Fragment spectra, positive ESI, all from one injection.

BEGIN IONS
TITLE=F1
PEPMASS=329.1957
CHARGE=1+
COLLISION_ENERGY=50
69.033 15 C4H5O+
107.086 20 C8H11+
119.086 11 C9H11+
121.101 33 C9H13+
131.086 10 C10H11+
135.080 19 C9H11O+
149.096 19 C10H13O+
149.133 17 C11H17+
159.117 23 C12H15+
163.112 18 C11H15O+
177.127 100 C12H17O+
205.122 83
237.149 13 C14H21O3+ (C3H8O3 lost)
251.143 10
END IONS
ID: Likely formula C17H28O6 ([M+H]+, ion C17H29O6+). Estimated probability 0.94. RT = 0.7 min

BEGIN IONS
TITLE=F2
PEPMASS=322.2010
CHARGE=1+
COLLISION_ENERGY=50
129.070 15 C10H9+
135.056 9
143.086 100 C11H11+
185.133 12 C14H17+
188.046 9
213.129 17
218.129 38 C14H18O2+•
266.072 8
274.155 13
293.870 9
299.335 10
END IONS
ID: Likely formula C18H24O4 ([M+NH4]+, ion C18H28NO4+). Estimated probability 0.92. RT = 0.7 min

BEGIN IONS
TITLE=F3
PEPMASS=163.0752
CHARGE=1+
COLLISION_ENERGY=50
43.018 53 C2H3O+
55.018 6 C3H3O+
67.054 7 C5H7+ (C5H4O2 lost)
69.070 14
79.054 41 C6H7+ (C4H4O2 lost)
91.054 61 C7H7+ (C3H4O2 lost)
93.070 21 C7H9+ (C3H2O2 lost)
105.070 15 C8H9+ (C2H2O2 lost)
107.085 48 C8H11+ (C2O2 lost)
109.065 10 C7H9O+ (C3H2O lost)
115.054 8 C9H7+ (CH4O2 lost)
117.070 7 C9H9+ (CH2O2 lost)
119.060 8
135.080 100 C9H11O+ (CO lost)
END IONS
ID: The ion is C10H11O2+. Estimated probability 1.00. RT = 0.8 min

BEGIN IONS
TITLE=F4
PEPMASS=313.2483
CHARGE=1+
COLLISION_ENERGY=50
57.070 11 C4H9+
67.055 10 C5H7+
69.070 14 C5H9+
70.065 6 C4H8N+
71.086 28 C5H11+
81.070 9 C6H9+
84.081 6 C5H10N+
86.096 25 C5H12N+
95.085 6 C7H11+
98.097 18 C6H12N+
112.112 7 C7H14N+
154.159 100 C10H20N+
200.165 38 C11H22NO2+
313.249 7 precursor
END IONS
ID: The ion is C17H33N2O3+. Class: Carboxylic acids and derivatives. Estimated probability 0.93. RT = 0.8 min

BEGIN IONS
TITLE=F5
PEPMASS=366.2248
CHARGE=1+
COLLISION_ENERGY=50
136.076 50 C8H10NO+
182.078 19
188.142 17
196.094 26 C8H15NNaO3+
207.150 48
210.110 54 C9H17NNaO3+
221.165 35
222.111 26 C10H17NNaO3+
280.152 37 C13H23NNaO4+ (C5H10O lost)
366.227 100 precursor
END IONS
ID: The ion is C18H33NNaO5+. This ion alone may not settle the call. Estimated probability 0.97. RT = 0.8 min

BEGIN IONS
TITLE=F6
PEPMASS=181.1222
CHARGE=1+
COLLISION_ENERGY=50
67.054 9 C5H7+
70.065 15
79.054 26 C6H7+
81.070 6 C6H9+
82.065 10
84.044 6
91.054 31 C7H7+ (C4H10O2 lost)
93.070 7 C7H9+ (C4H8O2 lost)
105.070 17 C8H9+ (C3H8O2 lost)
107.086 100 C8H11+ (C3H6O2 lost)
109.065 5 C7H9O+ (C4H8O lost)
119.060 7
135.081 11 C9H11O+ (C2H6O lost)
153.138 6
END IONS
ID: Level 4: C11H17O2+. RT = 0.8 min

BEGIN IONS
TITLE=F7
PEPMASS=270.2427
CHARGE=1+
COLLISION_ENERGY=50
55.054 14 C4H7+
57.070 100 C4H9+
58.065 27 C3H8N+
67.054 17 C5H7+
69.070 25 C5H9+
71.085 39 C5H11+
81.070 17 C6H9+
84.081 22 C5H10N+
85.101 20 C6H13+
86.096 19 C5H12N+
95.086 18 C7H11+
112.076 19 C6H10NO+
158.190 72 C10H24N+
225.160 23
END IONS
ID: The ion is C16H32NO2+. Estimated probability 0.98. RT = 0.8 min

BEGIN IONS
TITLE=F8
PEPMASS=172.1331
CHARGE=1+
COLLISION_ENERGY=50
45.033 12 C2H5O+
55.054 39 C4H7+
67.054 100 C5H7+
70.065 24 C4H8N+
83.086 12 C6H11+ (C3H7NO2 lost)
84.081 13 C5H10N+ (C4H8O2 lost)
109.101 84 C8H13+ (CH5NO2 lost)
126.101 26
126.128 52 C8H16N+ (CH2O2 lost)
END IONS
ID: The ion is C9H18NO2+. Estimated probability 1.00. RT = 0.8 min

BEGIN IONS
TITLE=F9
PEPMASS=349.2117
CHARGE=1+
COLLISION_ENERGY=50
57.070 23 C4H9+
70.065 64 C4H8N+
72.081 34 C4H10N+
86.096 44 C5H12N+
108.081 43 C7H10N+
119.049 22 C8H7O+
121.065 31 C8H9O+
122.096 21 C8H12N+
135.068 46 C8H9NO+•
140.144 100 C9H18N+
190.125 22
204.138 34 C13H18NO+
236.090 38
250.144 61 C14H20NO3+ (C5H9NO lost)
END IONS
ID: Likely formula C19H28N2O4 ([M+H]+, ion C19H29N2O4+). Class: Carboxylic acids and derivatives. Estimated probability 0.85. RT = 1.6 min

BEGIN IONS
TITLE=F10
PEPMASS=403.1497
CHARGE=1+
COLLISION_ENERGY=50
68.050 6 C4H6N+
69.033 6 C4H5O+
70.065 100 C4H8N+
85.028 7 C4H5O2+
93.070 5 C7H9+
97.028 59 C5H5O2+
113.023 18 C5H5O3+
120.081 22 C8H10N+
138.091 9 C8H12NO+
148.076 7 C9H10NO+
165.078 6
166.086 79 C9H12NO2+
210.076 66 C10H12NO4+
359.158 9
END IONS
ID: Best ion formula, uncertain: C20H23N2O7+. Class: Carboxylic acids and derivatives. Estimated probability 0.74. RT = 3.5 min

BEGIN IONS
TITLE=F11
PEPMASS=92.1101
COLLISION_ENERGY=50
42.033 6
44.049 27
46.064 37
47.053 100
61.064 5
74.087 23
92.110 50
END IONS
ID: No annotation. RT = 5.1 min

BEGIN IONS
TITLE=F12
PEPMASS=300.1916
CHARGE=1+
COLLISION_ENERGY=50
60.044 24 C2H6NO+
70.065 81 C4H8N+
72.081 100 C4H10N+
84.081 24 C5H10N+
86.096 68 C5H12N+
87.055 11 C3H7N2O+
110.071 54 C5H8N3+
114.092 10 C6H12NO+
136.076 9 C8H10NO+
140.143 9 C9H18N+
141.102 15 C7H13N2O+
159.113 65 C7H15N2O2+
173.129 18 C8H17N2O2+
187.108 7 C8H15N2O3+
END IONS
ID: Best ion formula, uncertain: C14H26N3O4+. Estimated probability 0.79. RT = 5.4 min

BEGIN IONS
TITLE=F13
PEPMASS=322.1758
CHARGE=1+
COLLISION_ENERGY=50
55.054 10 C4H7+
72.081 73 C4H10N+
120.081 100 C8H10N+
261.753 9
END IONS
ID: Likely formula C16H23N3O4 ([M+H]+, ion C16H24N3O4+). Estimated probability 1.00. RT = 5.6 min.
Possible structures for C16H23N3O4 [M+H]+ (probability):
  Val-Phe-Gly, CC(C)C(N)C(=O)NC(Cc1ccccc1)C(=O)NCC(=O)O, p=0.12
  other, p=0.88

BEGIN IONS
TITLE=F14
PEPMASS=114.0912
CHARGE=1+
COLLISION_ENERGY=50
43.018 12 C2H3O+ (C4H9N lost)
44.049 12 C2H6N+ (C4H6O lost)
55.054 28 C4H7+ (C2H5NO lost)
60.044 19 C2H6NO+ (C4H6 lost)
69.070 5 C5H9+ (CH3NO lost)
72.044 31 C3H6NO+ (C3H6 lost)
72.081 42 C4H10N+ (C2H2O lost)
82.969 3
114.091 100 precursor
END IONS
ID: The ion is C6H12NO+. Estimated probability 1.00. RT = 6.0 min

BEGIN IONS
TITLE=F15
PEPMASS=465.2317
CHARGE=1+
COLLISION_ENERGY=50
72.081 26 C4H10N+
86.096 31 C5H12N+
125.993 18 C3N3O3+
138.053 25 C5H9NNaO2+
156.027 26 C4H7NNaO4+
310.298 21
350.205 44 C16H29N3NaO4+
395.339 21
465.231 100 precursor
END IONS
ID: Likely formula C20H34N4O7 ([M+Na]+, ion C20H34N4NaO7+). This ion alone may not settle the call. Estimated probability 0.92. RT = 6.2 min

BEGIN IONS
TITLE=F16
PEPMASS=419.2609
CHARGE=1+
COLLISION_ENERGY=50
60.056 100
70.065 61 C4H8N+
72.081 26 C4H10N+
86.097 35 C5H12N+
97.028 29 C5H5O2+
166.086 55 C9H12NO2+
210.076 36 C10H12NO4+
375.332 22
END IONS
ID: Formula only (level 4): C17H34N6O6, [M+H]+. RT = 6.3 min

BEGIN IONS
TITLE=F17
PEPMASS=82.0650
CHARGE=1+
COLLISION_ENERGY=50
55.054 93 C4H7+ (HCN lost)
67.042 8
73.013 8
80.050 14
82.065 100 precursor
END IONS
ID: The ion is C5H8N+. Possibly formed in the source. Estimated probability 1.00. RT = 6.7 min

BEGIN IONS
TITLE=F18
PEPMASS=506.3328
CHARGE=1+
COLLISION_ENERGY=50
70.065 18 C4H8N+
72.081 35 C4H10N+
84.081 100 C5H10N+
86.096 10 C5H12N+
120.081 57 C8H10N+
129.102 75 C6H13N2O+
260.199 9
END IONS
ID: The ion is C26H44N5O5+. Class: Polypeptides. Estimated probability 0.99. RT = 7.4 min

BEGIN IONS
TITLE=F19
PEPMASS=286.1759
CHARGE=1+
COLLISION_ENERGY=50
70.065 100 C4H8N+
84.081 12 C5H10N+
86.097 29 C5H12N+
126.091 9 C7H12NO+
189.125 10
END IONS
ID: Likely formula C13H23N3O4 ([M+H]+, ion C13H24N3O4+). Estimated probability 0.91. RT = 7.8 min.
Possible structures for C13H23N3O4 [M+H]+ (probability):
  Pro-Gly-Ile, CCC(C)C(NC(=O)CNC(=O)C1CCCN1)C(=O)O, p=0.28
  Pro-Ile-Gly, CCC(C)C(NC(=O)C1CCCN1)C(=O)NCC(=O)O, p=0.04
  other, p=0.68

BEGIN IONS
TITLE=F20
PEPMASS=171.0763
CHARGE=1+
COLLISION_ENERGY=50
44.050 13 C2H6N+
72.081 44 C4H10N+ (C3HNO3 lost)
84.044 37 C4H6NO+ (C3H5NO2 lost)
86.096 15
96.068 84
97.076 17 C5H9N2+ (C2H2O3 lost)
111.055 23 C5H7N2O+ (C2H4O2 lost)
119.985 12
125.071 58 C6H9N2O+ (CH2O2 lost)
153.066 11 C7H9N2O2+ (H2O lost)
171.076 100 precursor
END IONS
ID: The ion is C7H11N2O3+. Estimated probability 1.00. RT = 8.2 min

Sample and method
Source: Escherichia coli
Instrument: Thermo Orbitrap Exploris 240
Material: culture supernatant
Time: 4 h
Dose: 4x MIC
Strain: clinical isolate
Title: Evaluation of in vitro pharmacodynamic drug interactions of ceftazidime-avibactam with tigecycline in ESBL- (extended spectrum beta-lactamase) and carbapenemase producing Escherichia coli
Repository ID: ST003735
